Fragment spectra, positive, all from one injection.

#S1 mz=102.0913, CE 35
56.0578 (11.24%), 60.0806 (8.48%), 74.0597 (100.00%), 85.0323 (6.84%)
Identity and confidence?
The ion is C5H12NO+. (p = 0.99). tR 1549 s.
Peak formulas, by exact mass: 74.0597 C3H8NO+ loss of C2H4 | 60.0806 C3H10N+ loss of C2H2O

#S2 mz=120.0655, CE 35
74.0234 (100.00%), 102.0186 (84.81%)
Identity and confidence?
The ion is C4H10NO3+. (p = 0.97). tR 355 s.
Peak formulas, by exact mass: 74.0234 C2H4NO2+ loss of C2H6O

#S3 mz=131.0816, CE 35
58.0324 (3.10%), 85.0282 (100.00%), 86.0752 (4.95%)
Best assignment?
The ion is C5H11N2O2+. (p = 0.96). tR 309 s.
Peak formulas, by exact mass: 85.0282 C4H5O2+ loss of CH6N2

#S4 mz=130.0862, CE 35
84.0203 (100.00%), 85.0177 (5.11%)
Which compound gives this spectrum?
The ion is C6H12NO2+. (p = 1.00). tR 536 s.

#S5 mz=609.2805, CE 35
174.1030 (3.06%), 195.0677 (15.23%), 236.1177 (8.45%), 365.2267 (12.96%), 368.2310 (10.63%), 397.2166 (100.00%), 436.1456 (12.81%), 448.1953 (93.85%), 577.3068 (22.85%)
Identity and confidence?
Best structure, with high confidence: Reserpine, COC(=O)C1C2CC3c4[nH]c5cc(OC)ccc5c4CCN3CC2CC(OC(=O)c2cc(OC)c(OC)c(OC)c2)C1OC (C33H40N2O9, [M+H]+). Class: Corynanthean-type alkaloids. (p = 0.91). tR 3385 s.
Peak formulas, by exact mass: 448.1953 C23H30NO8+ loss of C10H11NO
Candidates for C33H40N2O9 [M+H]+, with the chance of each: Reserpine, COC(=O)C1C2CC3c4[nH]c5cc(OC)ccc5c4CCN3CC2CC(OC(=O)c2cc(OC)c(OC)c(OC)c2)C1OC, p=91% | Methoserpidine, COC(=O)C1C2CC3c4[nH]c5ccc(OC)cc5c4CCN3CC2CC(OC(=O)c2cc(OC)c(OC)c(OC)c2)C1OC, p=3% | something else, p=6%

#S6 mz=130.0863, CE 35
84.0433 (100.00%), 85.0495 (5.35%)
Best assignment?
The ion is C6H12NO2+. (p = 0.91). tR 534 s.
Peak formulas, by exact mass: 84.0433 C4H6NO+ loss of C2H6O

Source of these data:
Source given for the study: Cucurbita maxima
Mass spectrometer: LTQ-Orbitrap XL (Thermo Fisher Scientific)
Sample: organism: Cucurbita maxima; isolate: KDRI2022_SE67_CM0001; treatment: raw
Data set: LC-MS analysis of boiled squash
